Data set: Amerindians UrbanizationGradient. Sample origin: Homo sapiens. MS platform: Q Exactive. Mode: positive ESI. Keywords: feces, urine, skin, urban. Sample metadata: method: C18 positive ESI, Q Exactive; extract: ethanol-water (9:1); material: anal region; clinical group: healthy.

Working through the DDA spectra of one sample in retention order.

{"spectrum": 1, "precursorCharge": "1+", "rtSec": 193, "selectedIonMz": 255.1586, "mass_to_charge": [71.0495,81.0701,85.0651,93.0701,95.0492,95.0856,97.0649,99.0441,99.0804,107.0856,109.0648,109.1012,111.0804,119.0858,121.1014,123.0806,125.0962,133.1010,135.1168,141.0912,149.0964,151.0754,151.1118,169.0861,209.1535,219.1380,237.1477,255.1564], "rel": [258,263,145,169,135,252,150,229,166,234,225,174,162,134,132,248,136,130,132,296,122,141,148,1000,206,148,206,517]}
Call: Not annotated.

{"spectrum": 2, "precursorCharge": "1+", "rtSec": 207, "selectedIonMz": 431.2281, "mass_to_charge": [55.0548,67.0546,79.0545,81.0701,83.0857,93.0700,95.0856,97.1013,99.0442,105.0699,107.0856,109.1013,111.0805,123.0805,125.0962,127.0755,135.0805,141.0910,143.1069,145.0861,151.0755,153.0911,171.1017,189.1123,227.1281,245.1384,287.1486,413.2171], "rel": [173,128,108,391,220,109,254,706,141,95,252,89,90,485,1000,154,128,104,119,90,338,129,130,714,318,128,739,149], "ion": ["C4H7+","C5H7+","C6H7+","C6H9+","C6H11+","C7H9+","C7H11+","C7H13+","C5H7O2+","C8H9+","C8H11+","C8H13+","C7H11O+","","","C7H11O2+","","C8H13O2+","C8H15O2+","C7H13O3+","C9H11O2+","C9H13O2+","C9H15O3+","C9H17O4+","C12H19O4+","C12H21O5+ (C9H14O4 lost)","C14H23O6+ (C7H12O3 lost)","C21H33O8+ (H2O lost)"]}
Call: Ion formula C21H35O9+; adduct and structure open. Confidence 0.97.

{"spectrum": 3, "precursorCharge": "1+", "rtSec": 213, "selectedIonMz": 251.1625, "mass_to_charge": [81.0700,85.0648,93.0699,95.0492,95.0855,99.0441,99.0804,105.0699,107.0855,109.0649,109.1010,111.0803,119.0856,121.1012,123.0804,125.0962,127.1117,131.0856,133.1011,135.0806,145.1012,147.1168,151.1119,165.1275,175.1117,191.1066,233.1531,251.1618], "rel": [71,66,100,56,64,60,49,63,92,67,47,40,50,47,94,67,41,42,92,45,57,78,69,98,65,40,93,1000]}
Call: Unknown.

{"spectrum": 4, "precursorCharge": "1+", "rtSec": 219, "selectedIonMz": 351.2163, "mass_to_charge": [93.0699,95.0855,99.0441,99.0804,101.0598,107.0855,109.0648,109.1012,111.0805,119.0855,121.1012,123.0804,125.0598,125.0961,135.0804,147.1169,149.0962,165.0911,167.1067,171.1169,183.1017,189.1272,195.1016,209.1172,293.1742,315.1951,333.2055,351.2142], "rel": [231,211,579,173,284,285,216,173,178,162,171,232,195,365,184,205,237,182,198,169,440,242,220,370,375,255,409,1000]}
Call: Not annotated.

{"spectrum": 5, "precursorCharge": "1+", "rtSec": 224, "selectedIonMz": 367.2107, "mass_to_charge": [81.0701,83.0493,93.0700,95.0492,95.0856,97.0649,99.0441,99.0805,107.0855,109.0650,109.1014,111.0805,119.0857,121.1012,123.0805,125.0961,133.1013,135.0803,137.0962,149.0961,161.0961,163.1120,165.0913,167.1067,183.1014,331.1909,349.2008,367.2103], "rel": [175,101,151,129,193,113,254,100,191,179,131,113,128,100,210,167,100,110,104,125,134,102,106,100,100,106,208,1000], "ion": ["C6H9+","C5H7O+","C7H9+","C6H7O+","C7H11+","C6H9O+","C5H7O2+","C6H11O+","C8H11+","C7H9O+","C8H13+","C7H11O+","C9H11+","","","","","","C9H13O+","C10H13O+","C11H13O+","C11H15O+","C10H13O2+","C10H15O2+","C10H15O3+ (C10H16O3 lost)","C20H27O4+ (2 H2O lost)","C20H29O5+ (H2O lost)","C20H31O6+ (precursor)"]}
Call: Ion formula C20H31O6+; adduct and structure open. Confidence 0.97.

{"spectrum": 6, "precursorCharge": "1+", "rtSec": 227, "selectedIonMz": 492.2800, "mass_to_charge": [67.0547,81.0700,83.0857,93.0700,95.0857,97.1012,99.0442,107.0855,109.0649,111.0804,121.1012,123.0805,125.0961,139.1120,149.0962,153.0907,157.0862,163.1120,165.0911,175.0968,189.1123,213.1122,227.1279,231.1227,245.1383,287.1477,301.1638,457.2433], "rel": [107,128,250,117,139,203,164,227,118,231,284,130,373,138,207,112,187,237,268,365,234,805,682,1000,745,149,318,579], "ion": ["C5H7+","C6H9+","C6H11+","C7H9+","C7H11+","C7H13+","C5H7O2+","C8H11+","C7H9O+","C7H11O+","","","","C9H15O+","C10H13O+","C9H13O2+","C8H13O3+","C11H15O+","C10H13O2+","C8H15O4+","C9H17O4+","C11H17O4+","C12H19O4+","C11H19O5+","C12H21O5+","C14H23O6+","C15H25O6+ (C8H17NO4 lost)","C23H37O9+ (H2O + NH3 lost)"]}
Call: C23H42NO10+; most likely C23H38O10 as [M+NH4]+. No structure assigned. Confidence 0.93.

{"spectrum": 7, "precursorCharge": "1+", "rtSec": 227, "selectedIonMz": 431.2267, "mass_to_charge": [55.0547,67.0546,79.0545,81.0701,83.0857,95.0856,97.1012,99.0441,105.0700,107.0856,109.1012,123.0805,125.0961,127.1117,135.0804,141.0910,143.1067,151.0755,153.0911,169.0861,171.1015,187.0966,189.1122,209.1172,227.1280,243.1225,245.1383,413.2167], "rel": [75,79,123,215,109,213,329,79,94,208,79,692,602,80,89,178,155,158,100,112,87,201,442,85,1000,229,304,313], "ion": ["C4H7+","C5H7+","C6H7+","C6H9+","C6H11+","C7H11+","C7H13+","C5H7O2+","C8H9+","C8H11+","C8H13+","","","C8H15O+","","C8H13O2+","C8H15O2+","C9H11O2+","C9H13O2+","C9H13O3+","C9H15O3+","C9H15O4+","C9H17O4+","C12H17O3+","C12H19O4+","C12H19O5+ (C9H16O4 lost)","C12H21O5+ (C9H14O4 lost)","C21H33O8+ (H2O lost)"]}
Call: Ion formula C21H35O9+; adduct and structure open. Confidence 0.96.

{"spectrum": 8, "precursorCharge": "1+", "rtSec": 230, "selectedIonMz": 477.2700, "mass_to_charge": [59.0497,71.0494,81.0700,83.0494,83.0857,93.0700,95.0856,97.1012,99.0442,107.0855,109.0649,109.1013,121.1012,123.0805,125.0961,133.1012,151.1119,161.0961,179.1066,189.1122,215.1280,217.1432,227.1279,245.1383,253.1434,271.1529,289.1636,459.2609], "rel": [562,180,210,199,242,249,194,473,294,403,192,334,214,199,939,820,494,266,275,592,302,255,1000,940,264,238,325,236], "ion": ["C3H7O+","C4H7O+","C6H9+","C5H7O+","C6H11+","C7H9+","C7H11+","C7H13+","C5H7O2+","C8H11+","C7H9O+","C8H13+","","","","","C10H15O+","C11H13O+","C11H15O2+","C9H17O4+","C11H19O4+","C11H21O4+","C12H19O4+","C12H21O5+","C14H21O4+","C14H23O5+","C14H25O6+ (C9H16O4 lost)","C23H39O9+ (H2O lost)"]}
Call: Tentative composition C23H41O10+. Another ion of the same compound would help confirm this. Confidence 0.60.

{"spectrum": 9, "precursorCharge": "1+", "rtSec": 231, "selectedIonMz": 285.1693, "mass_to_charge": [57.0340,67.0546,79.0545,81.0337,81.0701,83.0494,83.0857,85.0286,91.0543,93.0700,95.0492,95.0856,97.0649,105.0699,107.0856,109.0649,111.0805,119.0856,121.1012,131.0856,133.1011,147.1169,157.1013,175.1118,193.1225,211.1330,267.1581,285.1685], "rel": [115,139,115,792,265,123,498,181,140,199,347,206,117,158,157,126,272,208,181,124,144,258,225,295,1000,430,250,400], "ion": ["C3H5O+","C5H7+","C6H7+","C5H5O+","C6H9+","C5H7O+","C6H11+","C4H5O2+","C7H7+ (C8H18O5 lost)","C7H9+ (C8H16O5 lost)","C6H7O+ (C9H18O4 lost)","C7H11+ (C8H14O5 lost)","C6H9O+ (C9H16O4 lost)","C8H9+ (C7H16O5 lost)","C8H11+ (C7H14O5 lost)","C7H9O+ (C8H16O4 lost)","C7H11O+ (C8H14O4 lost)","C9H11+ (C6H14O5 lost)","","C10H11+ (C5H14O5 lost)","","C11H15+ (C4H10O5 lost)","C12H13+ (C3H12O5 lost)","C12H15O+ (C3H10O4 lost)","C12H17O2+ (C3H8O3 lost)","C12H19O3+ (C3H6O2 lost)","C15H23O4+ (H2O lost)","C15H25O5+ (precursor)"]}
Call: Ion formula C15H25O5+; adduct and structure open. Confidence 1.00.

{"spectrum": 10, "precursorCharge": "1+", "rtSec": 237, "selectedIonMz": 415.2300, "mass_to_charge": [55.0547,67.0546,69.0338,69.0702,79.0544,81.0701,83.0493,83.0857,93.0700,97.1012,98.1046,99.0441,107.0856,109.1012,111.0805,125.0961,126.0995,135.0804,143.1067,153.0911,171.1016,189.1122,190.1156,227.1279,228.1315,245.1380,397.2224,415.2332], "rel": [204,105,71,42,75,84,27,273,53,907,24,18,234,25,37,1000,30,92,57,80,123,587,18,344,18,18,62,251], "ion": ["C4H7+","C5H7+","C4H5O+","C5H9+","C6H7+","C6H9+","","C6H11+","C7H9+","C7H13+","","","C8H11+","","","","","","C8H15O2+","C9H13O2+","C9H15O3+","C9H17O4+","","C12H19O4+ (C7H17NaO4 lost)","","","","C19H36NaO8+ (precursor)"]}
Call: Ion formula C19H36NaO8+; adduct and structure open. Another ion of the same compound would help confirm this. Confidence 0.95.

{"spectrum": 11, "precursorCharge": "1+", "rtSec": 238, "selectedIonMz": 271.1898, "mass_to_charge": [55.0548,59.0497,67.0546,69.0703,71.0859,81.0701,83.0857,85.0649,91.0543,93.0700,95.0492,95.0856,97.1013,99.0805,105.0700,107.0857,109.1013,111.0805,119.0856,121.1015,125.0961,133.1013,147.1171,155.1065,165.0702,183.0807,211.0755,235.1695], "rel": [55,1000,53,66,39,136,76,52,101,298,39,99,66,48,39,68,63,81,41,39,49,58,39,39,60,64,74,48], "ion": ["C4H7+","C3H7O+","C5H7+","C5H9+","","C6H9+ (C9H18O4 lost)","C6H11+ (C9H16O4 lost)","C5H9O+ (C10H18O3 lost)","C7H7+ (C8H20O4 lost)","C7H9+ (C8H18O4 lost)","","C7H11+ (C8H16O4 lost)","C7H13+ (C8H14O4 lost)","C6H11O+ (C9H16O3 lost)","","C8H11+ (C7H16O4 lost)","C8H13+ (C7H14O4 lost)","C7H11O+ (C8H16O3 lost)","C9H11+ (C6H16O4 lost)","","","","","","","","","C15H23O2+ (2 H2O lost)"]}
Call: C15H27O4+; most likely C15H26O4 as [M+H]+. No structure assigned. Confidence 0.91.

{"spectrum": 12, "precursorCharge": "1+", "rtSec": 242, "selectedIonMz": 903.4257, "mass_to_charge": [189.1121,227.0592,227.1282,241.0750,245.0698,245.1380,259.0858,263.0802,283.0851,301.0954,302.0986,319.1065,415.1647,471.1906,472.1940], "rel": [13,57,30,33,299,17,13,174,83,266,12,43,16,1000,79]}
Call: Not annotated.

{"spectrum": 13, "precursorCharge": "1+", "rtSec": 245, "selectedIonMz": 332.2075, "mass_to_charge": [67.0546,69.0703,79.0543,81.0701,83.0857,85.0650,85.1014,93.0701,95.0856,97.1013,99.0806,107.0857,109.0649,109.1013,113.0962,121.1013,125.0962,127.0754,135.0805,139.1117,147.1171,149.0962,153.0911,171.1018,189.1122,277.2164,295.2267,296.2294], "rel": [75,43,47,221,72,268,99,64,113,147,57,73,208,49,122,78,255,886,48,49,43,46,46,188,1000,74,99,49], "ion": ["C5H7+","C5H9+","C6H7+","C6H9+","C6H11+","C5H9O+","C6H13+","C7H9+","C7H11+","C7H13+","C6H11O+","C8H11+","C7H9O+","C8H13+","C7H13O+","","","C7H11O2+","","C9H15O+ (C7H15NO5 lost)","C11H15+ (C5H15NO6 lost)","C10H13O+ (C6H17NO5 lost)","C9H13O2+ (C7H17NO4 lost)","C9H15O3+ (C7H15NO3 lost)","C9H17O4+ (C7H13NO2 lost)","","",""]}
Call: C16H30NO6+; most likely C16H26O6 as [M+NH4]+. No structure assigned. Confidence 0.93.

{"spectrum": 14, "precursorCharge": "1+", "rtSec": 249, "selectedIonMz": 317.1951, "mass_to_charge": [55.0548,67.0546,69.0702,79.0545,81.0701,83.0857,93.0700,95.0856,97.0650,97.1013,99.0442,107.0492,107.0857,111.0805,125.0962,129.0910,139.0754,141.0909,143.1067,149.0961,157.0862,171.1020,175.0967,176.1003,189.1122,215.1436,253.1965,271.2054], "rel": [150,40,106,32,56,793,69,73,46,220,49,41,82,509,312,502,107,43,80,42,242,41,1000,36,214,41,33,80], "ion": ["C4H7+","C5H7+","C5H9+","","C6H9+","C6H11+","C7H9+","C7H11+","C6H9O+","C7H13+","C5H7O2+","C7H7O+","C8H11+","C7H11O+","","C7H13O2+ (C9H16O4 lost)","C8H11O2+ (C8H18O4 lost)","C8H13O2+ (C8H16O4 lost)","C8H15O2+ (C8H14O4 lost)","C10H13O+ (C6H16O5 lost)","C8H13O3+ (C8H16O3 lost)","C9H15O3+ (C7H14O3 lost)","C8H15O4+ (C8H14O2 lost)","","C9H17O4+ (C7H12O2 lost)","C15H19O+ (CH10O5 lost)","",""]}
Call: C16H29O6+; most likely C16H28O6 as [M+H]+. No structure assigned. Confidence 0.96.
Ranked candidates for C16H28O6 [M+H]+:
  14% O=C(O)CCCCCCCOC(=O)CCCCCCC(=O)O (in silico)
  4% CCC(CCCC(=O)O)COC(=O)CCCCCCC(=O)O (in silico)
  82% not listed

{"spectrum": 15, "precursorCharge": "1+", "rtSec": 250, "selectedIonMz": 151.1119, "mass_to_charge": [57.0705,67.0546,69.0339,79.0182,79.0545,81.0338,81.0702,85.0650,87.0042,88.0233,91.0544,93.0700,95.0493,95.0857,97.0285,100.0245,105.0337,105.0701,107.0856,109.0649,109.1014,113.9639,123.0805,123.1171,128.0194,133.0650,133.1012,151.1120], "rel": [208,93,37,33,54,508,135,82,101,151,103,170,477,156,38,36,179,171,72,148,63,29,277,29,94,130,72,1000], "ion": ["C4H9+ (C6H6O lost)","C5H7+ (C5H8O lost)","C4H5O+ (C6H10 lost)","C5H3O+ (C5H12 lost)","C6H7+ (C4H8O lost)","C5H5O+ (C5H10 lost)","C6H9+ (C4H6O lost)","C5H9O+ (C5H6 lost)","","","C7H7+ (C3H8O lost)","C7H9+ (C3H6O lost)","C6H7O+ (C4H8 lost)","C7H11+ (C3H4O lost)","","","","C8H9+ (C2H6O lost)","C8H11+ (C2H4O lost)","C7H9O+ (C3H6 lost)","C8H13+ (C2H2O lost)","","","C9H15+ (CO lost)","","","","C10H15O+ (precursor)"]}
Call: Ion formula C10H15O+; adduct and structure open. Confidence 1.00.

{"spectrum": 16, "precursorCharge": "1+", "rtSec": 252, "selectedIonMz": 291.1949, "mass_to_charge": [67.0546,71.0859,79.0545,81.0701,93.0700,95.0493,95.0857,97.0650,105.0699,107.0492,107.0856,109.1014,119.0855,121.0648,121.1012,123.0804,131.0855,133.1015,135.0807,145.1012,149.0963,161.0964,163.1118,165.0911,175.1119,193.1228,273.1850,291.1953], "rel": [136,118,119,199,188,138,217,202,135,667,190,133,172,129,138,177,118,129,162,139,765,120,195,118,141,146,376,1000], "ion": ["C5H7+","C5H11+","C6H7+","C6H9+","C7H9+ (C11H18O3 lost)","C6H7O+ (C12H20O2 lost)","C7H11+ (C11H16O3 lost)","C6H9O+ (C12H18O2 lost)","C8H9+ (C10H18O3 lost)","C7H7O+ (C11H20O2 lost)","C8H11+ (C10H16O3 lost)","C8H13+ (C10H14O3 lost)","C9H11+ (C9H16O3 lost)","C8H9O+ (C10H18O2 lost)","","","C10H11+ (C8H16O3 lost)","","","C11H13+ (C7H14O3 lost)","C10H13O+ (C8H14O2 lost)","C11H13O+ (C7H14O2 lost)","C11H15O+ (C7H12O2 lost)","C10H13O2+ (C8H14O lost)","C12H15O+ (C6H12O2 lost)","C12H17O2+ (C6H10O lost)","C18H25O2+ (H2O lost)","C18H27O3+ (precursor)"]}
Call: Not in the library, but it fragments like FA 18:4 offset by +13.9793 = +O -H2. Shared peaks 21, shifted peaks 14. Formula C18H26O3, [M+H]+. Probably CH2 oxidized to a carbonyl; the site is not known. Treat the relationship as a lead only.

{"spectrum": 17, "precursorCharge": "1+", "rtSec": 252, "selectedIonMz": 381.2265, "mass_to_charge": [71.0495,71.0860,81.0701,85.0650,93.0700,95.0492,95.0857,99.0441,99.0807,107.0856,109.0649,109.1013,111.0805,119.0858,121.1013,123.0806,125.0963,133.1012,135.0804,149.0965,153.0911,155.1067,165.0911,191.1068,209.1171,289.1795,363.2171,381.2262], "rel": [178,208,286,209,339,199,369,328,275,354,220,224,279,209,196,383,325,183,179,177,181,196,205,686,208,481,206,1000], "ion": ["C4H7O+","C5H11+","C6H9+","C5H9O+","C7H9+","C6H7O+","C7H11+","C5H7O2+","C6H11O+","C8H11+","C7H9O+","C8H13+","C7H11O+","C9H11+","","","","","","C10H13O+","C9H13O2+","C9H15O2+","C10H13O2+","C12H15O2+ (C9H18O4 lost)","C12H17O3+ (C9H16O3 lost)","C18H25O3+ (C3H8O3 lost)","C21H31O5+ (H2O lost)","C21H33O6+ (precursor)"]}
Call: Tentative composition C21H33O6+. Confidence 0.64.

{"spectrum": 18, "precursorCharge": "1+", "rtSec": 253, "selectedIonMz": 425.2529, "mass_to_charge": [55.0548,71.0496,79.0545,81.0700,83.0494,93.0701,95.0493,95.0857,97.1014,99.0442,107.0856,109.0650,109.1012,111.0805,121.1012,123.0807,125.0963,127.0755,127.1119,135.0807,135.1169,145.1013,153.0912,163.1119,181.1226,209.1161,227.1279,425.2531], "rel": [67,68,68,105,82,96,64,107,71,125,118,79,76,60,80,74,123,67,63,71,104,68,81,188,60,109,202,1000], "ion": ["C4H7+","C4H7O+","C6H7+","C6H9+","C5H7O+","C7H9+","C6H7O+","C7H11+","C7H13+","","C8H11+","C7H9O+","C8H13+","C7H11O+","","","","C7H11O2+","","","C10H15+","C11H13+","C9H13O2+","C11H15O+","C11H17O2+","","C12H19O4+ (C11H18O3 lost)","C23H37O7+ (precursor)"]}
Call: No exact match. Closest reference: 2-[5-[2-[2-[5-(2-oxopropyl)oxolan-2-yl]propanoyloxy]butyl]oxolan-2-yl]propanoic acid, CCC(CC1CCC(C(C)C(=O)O)O1)OC(=O)C(C)C1CCC(CC(C)=O)O1 ([M+H-H2O]+ 381.2272), shifted by +44.0262 (+C2H4O). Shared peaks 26, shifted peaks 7. Ion formula C23H37O7+. The scaffold is a hypothesis.

{"spectrum": 19, "precursorCharge": "1+", "rtSec": 253, "selectedIonMz": 285.2063, "mass_to_charge": [55.0548,57.0704,67.0546,69.0703,71.0859,79.0546,81.0702,83.0857,85.0650,93.0699,95.0856,97.1013,99.0805,101.0597,107.0856,109.1013,111.0805,121.1013,123.0805,125.0962,133.1013,137.0963,143.1069,151.1121,156.0115,207.1383,249.1855,267.1957], "rel": [251,123,183,134,97,115,246,236,163,118,259,639,122,137,240,184,167,119,138,1000,91,87,315,88,111,87,191,327], "ion": ["C4H7+","C4H9+","C5H7+","C5H9+","C5H11+","C6H7+","C6H9+","C6H11+","C5H9O+","C7H9+ (C9H20O4 lost)","C7H11+ (C9H18O4 lost)","C7H13+ (C9H16O4 lost)","C6H11O+ (C10H18O3 lost)","C5H9O2+ (C11H20O2 lost)","C8H11+ (C8H18O4 lost)","C8H13+ (C8H16O4 lost)","C7H11O+ (C9H18O3 lost)","","","","","","C8H15O2+ (C8H14O2 lost)","","","C13H19O2+ (C3H10O2 lost)","C16H25O2+ (2 H2O lost)","C16H27O3+ (H2O lost)"]}
Call: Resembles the [M+H]+ spectrum of FA 14:1 (m/z 227.2006); the precursor differs by +C2H2O2. (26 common, 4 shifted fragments) That gives C16H28O4 ([M+H]+). The scaffold is a hypothesis.

{"spectrum": 20, "precursorCharge": "1+", "rtSec": 254, "selectedIonMz": 303.2171, "mass_to_charge": [55.0548,59.0497,67.0546,69.0338,69.0703,79.0544,81.0702,83.0858,85.0650,93.0700,95.0856,97.1013,99.0806,101.0598,107.0857,109.1013,121.1013,123.0805,125.0962,126.0997,129.0546,141.0910,143.1068,151.0758,225.1487,249.1853,267.1955,285.2069], "rel": [168,38,100,51,64,74,136,159,69,45,67,593,36,35,163,56,44,58,1000,38,39,43,381,37,45,64,206,69], "ion": ["C4H7+","","C5H7+","C4H5O+","C5H9+","C6H7+","C6H9+","C6H11+","C5H9O+","C7H9+","C7H11+","C7H13+","","","C8H11+ (C8H20O5 lost)","C8H13+ (C8H18O5 lost)","","","","","","C8H13O2+ (C8H18O3 lost)","C8H15O2+ (C8H16O3 lost)","","C13H21O3+ (C3H10O2 lost)","C16H25O2+ (3 H2O lost)","C16H27O3+ (2 H2O lost)","C16H29O4+ (H2O lost)"]}
Call: C16H31O5+; most likely C16H30O5 as [M+H]+. No structure assigned. Confidence 0.96.
Ranked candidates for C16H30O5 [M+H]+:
  10% 8-(8-hydroxyoctanoyloxy)octanoic acid, O=C(O)CCCCCCCOC(=O)CCCCCCCO
  90% not listed

{"spectrum": 21, "precursorCharge": "1+", "rtSec": 269, "selectedIonMz": 362.3261, "mass_to_charge": [57.0704,67.0546,69.0702,70.0655,71.0859,81.0700,83.0491,83.0858,88.0758,93.0699,95.0856,97.1013,99.0805,102.0914,107.0855,109.1012,121.1011,125.0963,132.1018,133.1012,135.0806,139.1118,146.1173,256.2634,257.2665,300.2892,344.3159,362.3268], "rel": [29,15,12,44,25,27,11,17,97,19,34,13,20,74,21,21,15,22,18,18,12,18,17,576,28,134,53,1000], "ion": ["C4H9+","","","C4H8N+","C5H11+","C6H9+","","","C4H10NO+","","C7H11+","","","C5H12NO+","","","","","","","","","","C16H34NO+ (C4H10O3 lost)","","C18H38NO2+ (C2H6O2 lost)","C20H42NO3+ (H2O lost)","C20H44NO4+ (precursor)"]}
Call: Ion formula C20H44NO4+; adduct and structure open. Confidence 0.98.

{"spectrum": 22, "precursorCharge": "1+", "rtSec": 283, "selectedIonMz": 285.2063, "mass_to_charge": [67.0546,69.0702,71.0859,81.0701,83.0857,93.0699,95.0856,97.0648,97.1012,99.0804,107.0856,109.1012,119.0857,121.1012,123.0805,125.0961,133.1012,137.0961,141.0913,147.1171,151.1119,155.1069,203.1802,221.1902,225.1850,249.1849,256.2264,267.1954], "rel": [140,166,267,257,121,169,369,159,123,291,185,220,159,127,137,123,191,174,101,110,363,125,102,135,113,468,125,1000], "ion": ["C5H7+","C5H9+","C5H11+","C6H9+","C6H11+","C7H9+ (C9H20O4 lost)","C7H11+ (C9H18O4 lost)","C6H9O+ (C10H20O3 lost)","C7H13+ (C9H16O4 lost)","C6H11O+ (C10H18O3 lost)","C8H11+ (C8H18O4 lost)","C8H13+ (C8H16O4 lost)","C9H11+ (C7H18O4 lost)","","","","","C9H13O+ (C7H16O3 lost)","C8H13O2+ (C8H16O2 lost)","C11H15+ (C5H14O4 lost)","C10H15O+ (C6H14O3 lost)","C9H15O2+ (C7H14O2 lost)","C15H23+ (CH6O4 lost)","C15H25O+ (CH2O2 + H2O lost)","C14H25O2+ (C2H4O2 lost)","C16H25O2+ (2 H2O lost)","","C16H27O3+ (H2O lost)"]}
Call: C16H29O4+; most likely C16H28O4 as [M+H]+. No structure assigned. Confidence 0.80.
